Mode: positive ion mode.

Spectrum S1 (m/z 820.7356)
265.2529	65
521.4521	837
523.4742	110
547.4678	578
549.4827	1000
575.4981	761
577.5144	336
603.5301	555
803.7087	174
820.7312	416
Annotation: [M+NH4]+ of TG 48:2, C51H94O6 (rule-based lipid annotation). Only the total of carbons and double bonds is known. Eluted at 608 s.
Peak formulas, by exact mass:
  820.7312 precursor
  803.7087 C51H95O6+ loss of NH3
  523.4742 C33H63O4+
  265.2529 C18H33O+

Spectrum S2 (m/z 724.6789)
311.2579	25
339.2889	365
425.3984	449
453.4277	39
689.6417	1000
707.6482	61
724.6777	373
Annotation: Level 3: DG 18:1_24:0 | C45H86O5 | [M+NH4]+. Chain lengths come from the fragments; sn-positions and double-bond positions are open. Eluted at 582 s.
Peak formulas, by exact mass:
  724.6777 precursor
  689.6417 C45H85O4+ loss of H2O + NH3
  425.3984 C27H53O3+
  339.2889 C21H39O3+

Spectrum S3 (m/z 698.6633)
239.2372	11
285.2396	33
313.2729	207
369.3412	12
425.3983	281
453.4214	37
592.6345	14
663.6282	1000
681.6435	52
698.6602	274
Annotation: DG 16:0_24:0, C43H84O5, [M+NH4]+; diacylglycerol by its class-specific fragments. Eluted at 580 s.
Peak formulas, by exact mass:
  698.6602 precursor
  681.6435 C43H85O5+ loss of NH3
  663.6282 C43H83O4+ loss of H2O + NH3
  425.3983 C27H53O3+
  313.2729 C19H37O3+

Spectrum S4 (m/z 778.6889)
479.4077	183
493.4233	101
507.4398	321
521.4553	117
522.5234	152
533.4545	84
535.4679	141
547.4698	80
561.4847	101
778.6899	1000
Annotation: Composition C48H92NO6+; not identified further. Class: Glycerolipids. Eluted at 586 s.
Peak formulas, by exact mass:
  778.6899 precursor
  561.4847 C36H65O4+
  547.4698 C35H63O4+
  533.4545 C34H61O4+
  522.5234 C34H68NO2+
  521.4553 C33H61O4+
  507.4398 C32H59O4+
  493.4233 C31H57O4+
  479.4077 C30H55O4+

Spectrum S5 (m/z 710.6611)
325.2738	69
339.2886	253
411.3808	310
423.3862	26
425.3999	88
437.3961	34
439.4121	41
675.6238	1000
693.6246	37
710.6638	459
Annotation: DG 18:1_23:0, C44H84O5, [M+NH4]+; diacylglycerol by its class-specific fragments. Eluted at 570 s.
Peak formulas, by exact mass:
  710.6638 precursor
  439.4121 C28H55O3+
  425.3999 C27H53O3+
  411.3808 C26H51O3+
  339.2886 C21H39O3+
  325.2738 C20H37O3+

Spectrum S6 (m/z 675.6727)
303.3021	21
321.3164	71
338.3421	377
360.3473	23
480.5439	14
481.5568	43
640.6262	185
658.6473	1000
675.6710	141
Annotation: The ion is best explained as C44H87N2O2+. Eluted at 593 s.
Peak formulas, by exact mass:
  675.6710 precursor
  658.6473 C44H84NO2+ loss of NH3
  338.3421 C22H44NO+
  321.3164 C22H41O+

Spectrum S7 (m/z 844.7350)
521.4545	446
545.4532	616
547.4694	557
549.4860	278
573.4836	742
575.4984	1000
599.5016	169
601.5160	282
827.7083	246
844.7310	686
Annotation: triacylglycerol; TG 50:4; C53H94O6; [M+NH4]+. Eluted at 603 s.
Peak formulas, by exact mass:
  844.7310 precursor
  827.7083 C53H95O6+ loss of NH3
  601.5160 C39H69O4+
  599.5016 C39H67O4+
  549.4860 C35H65O4+
  547.4694 C35H63O4+
  545.4532 C35H61O4+
  521.4545 C33H61O4+

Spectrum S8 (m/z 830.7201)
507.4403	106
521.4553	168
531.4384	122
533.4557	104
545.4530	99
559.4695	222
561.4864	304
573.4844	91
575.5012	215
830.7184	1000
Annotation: [M+NH4]+ of TG 49:4, C52H92O6 (rule-based lipid annotation). Sum composition; the individual chains are not resolved. Eluted at 596 s.
Peak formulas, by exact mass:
  830.7184 precursor
  575.5012 C37H67O4+
  573.4844 C37H65O4+
  561.4864 C36H65O4+
  559.4695 C36H63O4+
  533.4557 C34H61O4+
  531.4384 C34H59O4+
  521.4553 C33H61O4+
  507.4403 C32H59O4+

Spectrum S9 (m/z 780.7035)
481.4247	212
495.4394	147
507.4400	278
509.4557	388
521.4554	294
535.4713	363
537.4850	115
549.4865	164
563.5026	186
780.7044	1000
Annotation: Lipid: TG 45:1 (C48H90O6, [M+NH4]+). Eluted at 601 s.
Peak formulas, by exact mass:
  780.7044 precursor
  563.5026 C36H67O4+
  549.4865 C35H65O4+
  537.4850 C34H65O4+
  535.4713 C34H63O4+
  521.4554 C33H61O4+
  509.4557 C32H61O4+
  507.4400 C32H59O4+
  495.4394 C31H59O4+
  481.4247 C30H57O4+

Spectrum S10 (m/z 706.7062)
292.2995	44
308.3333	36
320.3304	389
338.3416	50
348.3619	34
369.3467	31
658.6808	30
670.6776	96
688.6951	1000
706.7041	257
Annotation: Composition C46H92NO3+; not identified further. Class: Sphingolipids. Eluted at 580 s.
Peak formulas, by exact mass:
  706.7041 precursor
  688.6951 C46H90NO2+ loss of H2O
  338.3416 C22H44NO+
  320.3304 C22H42N+
  292.2995 C20H38N+

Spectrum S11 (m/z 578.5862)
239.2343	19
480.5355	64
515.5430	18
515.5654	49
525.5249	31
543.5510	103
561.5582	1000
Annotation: Composition C38H76NO2+; not identified further. Eluted at 577 s.
Peak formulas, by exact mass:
  561.5582 C38H73O2+ loss of NH3
  543.5510 C38H71O+ loss of H2O + NH3

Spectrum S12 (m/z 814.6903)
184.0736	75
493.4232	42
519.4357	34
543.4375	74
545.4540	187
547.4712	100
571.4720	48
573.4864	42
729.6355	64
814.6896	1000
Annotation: Lipid: TG 48:5 (C51H88O6, [M+NH4]+). Eluted at 578 s.
Peak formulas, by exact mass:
  814.6896 precursor
  729.6355 C47H85O5+ loss of C4H7NO
  573.4864 C37H65O4+
  571.4720 C37H63O4+
  547.4712 C35H63O4+
  545.4540 C35H61O4+
  543.4375 C35H59O4+
  493.4232 C31H57O4+

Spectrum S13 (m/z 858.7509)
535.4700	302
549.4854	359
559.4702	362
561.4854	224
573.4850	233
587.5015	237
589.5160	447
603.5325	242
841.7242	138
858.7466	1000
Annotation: triacylglycerol; TG 51:4; C54H96O6; [M+NH4]+. Eluted at 611 s.
Peak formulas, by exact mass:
  858.7466 precursor
  841.7242 C54H97O6+ loss of NH3
  603.5325 C39H71O4+
  589.5160 C38H69O4+
  587.5015 C38H67O4+
  573.4850 C37H65O4+
  561.4854 C36H65O4+
  559.4702 C36H63O4+
  549.4854 C35H65O4+
  535.4700 C34H63O4+

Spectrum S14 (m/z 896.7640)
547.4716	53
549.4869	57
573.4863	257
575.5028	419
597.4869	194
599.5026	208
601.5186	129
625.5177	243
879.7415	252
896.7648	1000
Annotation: Lipid: TG 54:6 (C57H98O6, [M+NH4]+). Sum composition; the individual chains are not resolved. Eluted at 609 s.
Peak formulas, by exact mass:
  896.7648 precursor
  879.7415 C57H99O6+ loss of NH3
  625.5177 C41H69O4+
  601.5186 C39H69O4+
  599.5026 C39H67O4+
  597.4869 C39H65O4+
  575.5028 C37H67O4+
  573.4863 C37H65O4+
  549.4869 C35H65O4+
  547.4716 C35H63O4+

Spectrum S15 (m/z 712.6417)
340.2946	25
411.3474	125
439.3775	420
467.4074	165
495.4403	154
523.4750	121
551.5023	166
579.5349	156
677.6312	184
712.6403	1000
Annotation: Composition C43H86NO6+; not identified further. Class: Glycerolipids. Eluted at 573 s.
Peak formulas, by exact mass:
  712.6403 precursor
  579.5349 C37H71O4+
  551.5023 C35H67O4+
  523.4750 C33H63O4+
  495.4403 C31H59O4+
  467.4074 C29H55O4+
  439.3775 C27H51O4+
  411.3474 C25H47O4+

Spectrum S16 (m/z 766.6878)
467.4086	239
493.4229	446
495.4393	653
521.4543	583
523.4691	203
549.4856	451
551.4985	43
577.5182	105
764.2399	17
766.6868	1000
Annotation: triacylglycerol; TG 44:1; C47H88O6; [M+NH4]+. Eluted at 593 s.
Peak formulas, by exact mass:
  766.6868 precursor
  577.5182 C37H69O4+
  549.4856 C35H65O4+
  523.4691 C33H63O4+
  521.4543 C33H61O4+
  495.4393 C31H59O4+
  493.4229 C31H57O4+
  467.4086 C29H55O4+

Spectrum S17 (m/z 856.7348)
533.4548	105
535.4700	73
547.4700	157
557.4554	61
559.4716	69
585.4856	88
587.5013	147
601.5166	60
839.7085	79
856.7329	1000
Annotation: [M+NH4]+ of TG 51:5, C54H94O6 (rule-based lipid annotation). Eluted at 603 s.
Peak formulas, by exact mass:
  856.7329 precursor
  839.7085 C54H95O6+ loss of NH3
  601.5166 C39H69O4+
  587.5013 C38H67O4+
  585.4856 C38H65O4+
  559.4716 C36H63O4+
  557.4554 C36H61O4+
  547.4700 C35H63O4+
  535.4700 C34H63O4+
  533.4548 C34H61O4+

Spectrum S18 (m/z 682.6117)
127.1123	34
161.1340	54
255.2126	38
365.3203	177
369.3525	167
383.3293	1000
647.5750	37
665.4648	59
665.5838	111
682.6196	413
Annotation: Composition C45H80NO3+; not identified further. Class: Steroids and steroid derivatives. Eluted at 572 s.
Peak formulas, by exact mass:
  682.6196 precursor
  665.5838 C45H77O3+ loss of NH3
  383.3293 C27H43O+
  369.3525 C27H45+
  365.3203 C27H41+

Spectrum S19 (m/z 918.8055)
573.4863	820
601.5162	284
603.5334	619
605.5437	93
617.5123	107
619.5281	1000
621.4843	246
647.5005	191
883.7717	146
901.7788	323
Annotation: Composition C57H108NO7+; not identified further. Class: Glycerolipids. Eluted at 594 s.
Peak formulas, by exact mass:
  883.7717 C57H103O6+ loss of H2O + NH3
  619.5281 C39H71O5+
  617.5123 C39H69O5+
  603.5334 C39H71O4+
  601.5162 C39H69O4+
  573.4863 C37H65O4+

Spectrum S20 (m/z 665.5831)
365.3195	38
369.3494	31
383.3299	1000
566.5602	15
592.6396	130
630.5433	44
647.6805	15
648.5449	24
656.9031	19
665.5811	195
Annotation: Likely formula C45H76O3 ([M+H]+, ion C45H77O3+). Class: Steroids and steroid derivatives. Eluted at 575 s.
Structure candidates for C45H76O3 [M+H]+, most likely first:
  CCCCCCCCC=CCCCCCCCC(=O)OC1CCC2(C)C(=CC(=O)C3C2CCC2(C)C(C(C)CCCC(C)C)CCC32)C1, p=0.12
  CCCCCCCCC=CCCCCCCCC(=O)OC1CCC2(C)C(CCC3=C4C(=O)CC(C(C)CCCC(C)C)C4(C)CCC32)C1, p=0.07
  none of these, p=0.81
Peak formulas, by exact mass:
  665.5811 precursor
  383.3299 C27H43O+

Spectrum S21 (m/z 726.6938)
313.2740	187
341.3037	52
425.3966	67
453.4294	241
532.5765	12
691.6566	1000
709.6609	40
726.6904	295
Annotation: [M+NH4]+ of DG 16:0_26:0, C45H88O5 (rule-based lipid annotation). Eluted at 598 s.
Peak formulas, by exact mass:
  726.6904 precursor
  691.6566 C45H87O4+ loss of H2O + NH3
  453.4294 C29H57O3+
  425.3966 C27H53O3+
  341.3037 C21H41O3+
  313.2740 C19H37O3+

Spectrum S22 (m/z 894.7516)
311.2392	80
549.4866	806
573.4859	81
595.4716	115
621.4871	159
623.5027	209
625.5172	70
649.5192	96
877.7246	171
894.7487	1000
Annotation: Lipid: TG 54:7 (C57H96O6, [M+NH4]+). Eluted at 606 s.
Peak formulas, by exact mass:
  894.7487 precursor
  877.7246 C57H97O6+ loss of NH3
  649.5192 C43H69O4+
  625.5172 C41H69O4+
  623.5027 C41H67O4+
  621.4871 C41H65O4+
  595.4716 C39H63O4+
  573.4859 C37H65O4+
  549.4866 C35H65O4+
  311.2392 C22H31O+

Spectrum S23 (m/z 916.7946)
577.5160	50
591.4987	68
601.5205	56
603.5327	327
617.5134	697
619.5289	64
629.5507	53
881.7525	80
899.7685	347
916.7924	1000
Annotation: Likely formula C57H102O7 ([M+NH4]+, ion C57H106NO7+). Class: Glycerolipids. Eluted at 581 s.
Peak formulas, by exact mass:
  916.7924 precursor
  899.7685 C57H103O7+ loss of NH3
  629.5507 C41H73O4+
  619.5289 C39H71O5+
  617.5134 C39H69O5+
  603.5327 C39H71O4+
  601.5205 C39H69O4+
  591.4987 C37H67O5+
  577.5160 C37H69O4+

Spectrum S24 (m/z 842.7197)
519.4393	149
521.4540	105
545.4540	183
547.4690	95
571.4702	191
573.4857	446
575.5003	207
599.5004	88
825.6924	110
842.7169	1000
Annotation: [M+NH4]+ of TG 50:5, C53H92O6 (rule-based lipid annotation). Eluted at 596 s.
Peak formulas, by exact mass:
  842.7169 precursor
  825.6924 C53H93O6+ loss of NH3
  599.5004 C39H67O4+
  575.5003 C37H67O4+
  573.4857 C37H65O4+
  571.4702 C37H63O4+
  547.4690 C35H63O4+
  545.4540 C35H61O4+
  521.4540 C33H61O4+
  519.4393 C33H59O4+

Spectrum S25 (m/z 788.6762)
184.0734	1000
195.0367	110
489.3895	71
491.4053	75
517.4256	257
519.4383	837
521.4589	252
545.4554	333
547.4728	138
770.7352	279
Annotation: Level 3: TG 46:4 | C49H86O6 | [M+NH4]+. Eluted at 575 s.
Peak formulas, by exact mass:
  547.4728 C35H63O4+
  545.4554 C35H61O4+
  521.4589 C33H61O4+
  519.4383 C33H59O4+
  517.4256 C33H57O4+

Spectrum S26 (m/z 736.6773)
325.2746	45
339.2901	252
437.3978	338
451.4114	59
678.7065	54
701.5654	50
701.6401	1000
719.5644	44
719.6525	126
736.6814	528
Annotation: Lipid: DG 18:1_25:1 (C46H86O5, [M+NH4]+). Eluted at 573 s.
Peak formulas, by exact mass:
  736.6814 precursor
  719.6525 C46H87O5+ loss of NH3
  701.6401 C46H85O4+ loss of H2O + NH3
  437.3978 C28H53O3+
  339.2901 C21H39O3+
  325.2746 C20H37O3+

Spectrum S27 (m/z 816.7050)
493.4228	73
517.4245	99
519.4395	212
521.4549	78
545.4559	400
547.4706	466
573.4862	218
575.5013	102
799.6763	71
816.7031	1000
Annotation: triacylglycerol; TG 48:4; C51H90O6; [M+NH4]+. Eluted at 586 s.
Peak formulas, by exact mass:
  816.7031 precursor
  799.6763 C51H91O6+ loss of NH3
  575.5013 C37H67O4+
  573.4862 C37H65O4+
  547.4706 C35H63O4+
  545.4559 C35H61O4+
  521.4549 C33H61O4+
  519.4395 C33H59O4+
  517.4245 C33H57O4+
  493.4228 C31H57O4+

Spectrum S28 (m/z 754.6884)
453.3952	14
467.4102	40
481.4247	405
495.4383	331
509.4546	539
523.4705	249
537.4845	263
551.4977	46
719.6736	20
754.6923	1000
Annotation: Level 3: TG 43:0 | C46H88O6 | [M+NH4]+. Only the total of carbons and double bonds is known. Eluted at 595 s.
Peak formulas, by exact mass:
  754.6923 precursor
  537.4845 C34H65O4+
  523.4705 C33H63O4+
  509.4546 C32H61O4+
  495.4383 C31H59O4+
  481.4247 C30H57O4+
  467.4102 C29H55O4+

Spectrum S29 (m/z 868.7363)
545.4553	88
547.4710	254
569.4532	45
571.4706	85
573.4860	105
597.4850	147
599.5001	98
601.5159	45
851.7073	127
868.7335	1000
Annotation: [M+NH4]+ of TG 52:6, C55H94O6 (rule-based lipid annotation). Eluted at 596 s.
Peak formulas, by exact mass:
  868.7335 precursor
  851.7073 C55H95O6+ loss of NH3
  601.5159 C39H69O4+
  599.5001 C39H67O4+
  597.4850 C39H65O4+
  573.4860 C37H65O4+
  571.4706 C37H63O4+
  569.4532 C37H61O4+
  547.4710 C35H63O4+
  545.4553 C35H61O4+

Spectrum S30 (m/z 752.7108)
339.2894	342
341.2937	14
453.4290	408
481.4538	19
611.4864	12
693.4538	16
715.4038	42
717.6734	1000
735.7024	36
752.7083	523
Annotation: Lipid: DG 18:1_26:0 (C47H90O5, [M+NH4]+). Eluted at 603 s.
Peak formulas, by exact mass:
  752.7083 precursor
  717.6734 C47H89O4+ loss of H2O + NH3
  453.4290 C29H57O3+
  339.2894 C21H39O3+

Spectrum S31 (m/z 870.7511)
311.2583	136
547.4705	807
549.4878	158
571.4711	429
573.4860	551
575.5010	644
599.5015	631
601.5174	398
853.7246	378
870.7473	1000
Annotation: Lipid: TG 52:5 (C55H96O6, [M+NH4]+). Eluted at 606 s.
Peak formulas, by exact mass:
  870.7473 precursor
  853.7246 C55H97O6+ loss of NH3
  601.5174 C39H69O4+
  599.5015 C39H67O4+
  575.5010 C37H67O4+
  573.4860 C37H65O4+
  571.4711 C37H63O4+
  549.4878 C35H65O4+
  547.4705 C35H63O4+
  311.2583 C19H35O3+

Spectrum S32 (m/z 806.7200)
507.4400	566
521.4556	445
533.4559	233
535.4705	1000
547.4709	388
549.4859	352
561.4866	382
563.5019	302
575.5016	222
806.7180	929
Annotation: Lipid: TG 47:2 (C50H92O6, [M+NH4]+). Eluted at 603 s.
Peak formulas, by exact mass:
  806.7180 precursor
  575.5016 C37H67O4+
  563.5019 C36H67O4+
  561.4866 C36H65O4+
  549.4859 C35H65O4+
  547.4709 C35H63O4+
  535.4705 C34H63O4+
  533.4559 C34H61O4+
  521.4556 C33H61O4+
  507.4400 C32H59O4+

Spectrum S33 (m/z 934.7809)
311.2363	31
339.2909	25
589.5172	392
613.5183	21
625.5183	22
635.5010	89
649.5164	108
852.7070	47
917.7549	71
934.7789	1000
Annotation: triacylglycerol; TG 57:8; C60H100O6; [M+NH4]+. Eluted at 616 s.
Peak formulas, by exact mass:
  934.7789 precursor
  917.7549 C60H101O6+ loss of NH3
  852.7070 C54H94NO6+ loss of C6H10
  649.5164 C43H69O4+
  635.5010 C42H67O4+
  625.5183 C41H69O4+
  613.5183 C40H69O4+
  589.5172 C38H69O4+
  339.2909 C21H39O3+
  311.2363 C22H31O+

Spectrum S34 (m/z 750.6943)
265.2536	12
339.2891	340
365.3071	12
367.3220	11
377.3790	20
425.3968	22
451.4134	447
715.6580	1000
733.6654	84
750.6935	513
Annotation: Fragments are those of a diacylglycerol. Mass fits DG 18:1_26:1, C47H88O5, as [M+NH4]+. Eluted at 583 s.
Peak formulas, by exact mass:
  750.6935 precursor
  715.6580 C47H87O4+ loss of H2O + NH3
  451.4134 C29H55O3+
  339.2891 C21H39O3+

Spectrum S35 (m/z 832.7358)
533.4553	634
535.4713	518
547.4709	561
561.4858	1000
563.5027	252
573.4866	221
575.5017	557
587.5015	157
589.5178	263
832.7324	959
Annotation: Lipid: TG 49:3 (C52H94O6, [M+NH4]+). Eluted at 606 s.
Peak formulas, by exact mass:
  832.7324 precursor
  589.5178 C38H69O4+
  587.5015 C38H67O4+
  575.5017 C37H67O4+
  573.4866 C37H65O4+
  563.5027 C36H67O4+
  561.4858 C36H65O4+
  547.4709 C35H63O4+
  535.4713 C34H63O4+
  533.4553 C34H61O4+

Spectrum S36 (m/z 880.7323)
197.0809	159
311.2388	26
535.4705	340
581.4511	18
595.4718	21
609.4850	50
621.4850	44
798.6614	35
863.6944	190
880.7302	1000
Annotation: triacylglycerol; TG 53:7; C56H94O6; [M+NH4]+. Eluted at 596 s.
Peak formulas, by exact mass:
  880.7302 precursor
  798.6614 C50H88NO6+ loss of C6H10
  621.4850 C41H65O4+
  609.4850 C40H65O4+
  595.4718 C39H63O4+
  535.4705 C34H63O4+
  311.2388 C22H31O+
  197.0809 C10H13O4+

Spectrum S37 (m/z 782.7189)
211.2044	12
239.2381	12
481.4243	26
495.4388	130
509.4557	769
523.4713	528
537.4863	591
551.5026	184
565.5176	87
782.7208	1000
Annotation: triacylglycerol; TG 45:0; C48H92O6; [M+NH4]+. Eluted at 613 s.
Peak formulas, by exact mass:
  782.7208 precursor
  565.5176 C36H69O4+
  551.5026 C35H67O4+
  537.4863 C34H65O4+
  523.4713 C33H63O4+
  509.4557 C32H61O4+
  495.4388 C31H59O4+

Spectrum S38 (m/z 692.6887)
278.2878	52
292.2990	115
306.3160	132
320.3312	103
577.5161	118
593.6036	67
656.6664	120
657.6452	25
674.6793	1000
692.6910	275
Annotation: Lipid Cer 45:1;O2 (C45H89NO3, [M+H]+); chains and positions are not fixed. Eluted at 570 s.
Peak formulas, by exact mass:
  692.6910 precursor
  674.6793 C45H88NO2+ loss of H2O
  656.6664 C45H86NO+ loss of 2 H2O
  593.6036 C43H77+ loss of C2H13NO3
  320.3312 C22H42N+
  306.3160 C21H40N+
  292.2990 C20H38N+

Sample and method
Organism or sample type: Homo sapiens
This injection: strain: Huh-7; method: positive mode QTOF; material: cultured liver cells
Title: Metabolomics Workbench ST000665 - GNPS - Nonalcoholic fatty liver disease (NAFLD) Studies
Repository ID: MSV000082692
